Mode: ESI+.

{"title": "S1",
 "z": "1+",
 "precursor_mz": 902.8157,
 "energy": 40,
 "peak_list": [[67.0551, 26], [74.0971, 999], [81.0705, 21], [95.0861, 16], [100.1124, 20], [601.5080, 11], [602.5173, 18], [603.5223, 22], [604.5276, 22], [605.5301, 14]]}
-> Composition C57H108NO6+; not identified further. Likely class: Glycerolipids. Estimated probability 0.98. Retention 15.8 min.

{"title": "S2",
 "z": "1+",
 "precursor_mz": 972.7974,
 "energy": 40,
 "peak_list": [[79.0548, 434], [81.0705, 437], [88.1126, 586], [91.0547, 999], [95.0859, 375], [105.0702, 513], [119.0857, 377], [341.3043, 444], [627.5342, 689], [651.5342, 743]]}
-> Composition C63H106NO6+; not identified further. Likely class: Glycerolipids. Estimated probability 0.99. Retention 15.8 min.
Peaks:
651.5342 = C43H71O4+
627.5342 = C41H71O4+
341.3043 = C21H41O3+
119.0857 = C9H11+
105.0702 = C8H9+
95.0859 = C7H11+
91.0547 = C7H7+
81.0705 = C6H9+
79.0548 = C6H7+

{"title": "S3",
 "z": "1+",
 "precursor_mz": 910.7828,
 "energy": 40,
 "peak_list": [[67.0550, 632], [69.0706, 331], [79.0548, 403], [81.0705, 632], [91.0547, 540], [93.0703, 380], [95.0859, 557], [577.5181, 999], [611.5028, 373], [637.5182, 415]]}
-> Lipid: TG 55:6 (C58H100O6, [M+NH4]+). Retention 15.9 min.
Peaks:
637.5182 = C42H69O4+
611.5028 = C40H67O4+
577.5181 = C37H69O4+
95.0859 = C7H11+
93.0703 = C7H9+
91.0547 = C7H7+
81.0705 = C6H9+
79.0548 = C6H7+
69.0706 = C5H9+
67.0550 = C5H7+

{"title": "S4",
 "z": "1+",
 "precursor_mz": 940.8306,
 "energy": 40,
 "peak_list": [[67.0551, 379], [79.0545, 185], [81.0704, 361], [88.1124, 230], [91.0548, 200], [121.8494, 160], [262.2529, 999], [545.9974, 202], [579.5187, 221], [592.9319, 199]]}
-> Composition C60H110NO6+; not identified further. Likely class: Glycerolipids. Estimated probability 1.00. Retention 15.9 min.
Peaks:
579.5187 = C40H67O2+
262.2529 = C18H32N+
91.0548 = C7H7+
81.0704 = C6H9+
79.0545 = C6H7+
67.0551 = C5H7+

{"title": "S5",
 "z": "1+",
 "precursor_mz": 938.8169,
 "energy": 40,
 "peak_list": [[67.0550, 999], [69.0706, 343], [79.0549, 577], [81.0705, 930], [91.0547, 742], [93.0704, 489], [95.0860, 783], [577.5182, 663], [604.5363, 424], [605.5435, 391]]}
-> Composition C60H108NO6+; not identified further. Likely class: Glycerolipids. Estimated probability 0.97. Retention 15.9 min.
Peaks:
605.5435 = C38H71NO4+•
577.5182 = C37H69O4+
95.0860 = C7H11+
93.0704 = C7H9+
91.0547 = C7H7+
81.0705 = C6H9+
79.0549 = C6H7+
69.0706 = C5H9+
67.0550 = C5H7+

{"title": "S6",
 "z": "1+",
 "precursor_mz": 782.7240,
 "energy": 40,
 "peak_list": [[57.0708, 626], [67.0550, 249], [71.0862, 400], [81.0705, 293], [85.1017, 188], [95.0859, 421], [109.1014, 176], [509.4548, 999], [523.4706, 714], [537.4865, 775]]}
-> triacylglycerol; TG 45:0; C48H92O6; [M+NH4]+. Retention 15.9 min.
Peaks:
537.4865 = C34H65O4+
523.4706 = C33H63O4+
109.1014 = C8H13+
95.0859 = C7H11+
85.1017 = C6H13+
81.0705 = C6H9+
71.0862 = C5H11+
67.0550 = C5H7+
57.0708 = C4H9+

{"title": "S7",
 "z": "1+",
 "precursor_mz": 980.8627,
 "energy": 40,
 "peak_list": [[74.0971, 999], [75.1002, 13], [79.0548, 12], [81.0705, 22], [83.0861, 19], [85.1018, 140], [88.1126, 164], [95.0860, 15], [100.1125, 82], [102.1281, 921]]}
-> Composition C63H114NO6+; not identified further. Likely class: Glycerolipids. Estimated probability 0.94. Retention 15.9 min.
Peaks:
85.1018 = C6H13+

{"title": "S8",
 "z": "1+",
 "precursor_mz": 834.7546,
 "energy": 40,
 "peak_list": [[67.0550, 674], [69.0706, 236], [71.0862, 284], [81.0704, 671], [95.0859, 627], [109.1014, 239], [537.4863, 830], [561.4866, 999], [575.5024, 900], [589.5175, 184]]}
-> triacylglycerol; TG 49:2; C52H96O6; [M+NH4]+. Retention 15.9 min.
Peaks:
589.5175 = C38H69O4+
575.5024 = C37H67O4+
561.4866 = C36H65O4+
537.4863 = C34H65O4+
109.1014 = C8H13+
95.0859 = C7H11+
81.0704 = C6H9+
71.0862 = C5H11+
69.0706 = C5H9+
67.0550 = C5H7+

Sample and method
Sample origin: Mus musculus
Instrument: Thermo Q Exactive Plus Orbitrap
Material: heart
Method: positive ion mode, reversed phase C18
Genotype: Fgf21 floxed control (wild type)
Treatment: sham surgery (control)
Time: 2 weeks post-surgery
This injection: sample source: Heart
Title: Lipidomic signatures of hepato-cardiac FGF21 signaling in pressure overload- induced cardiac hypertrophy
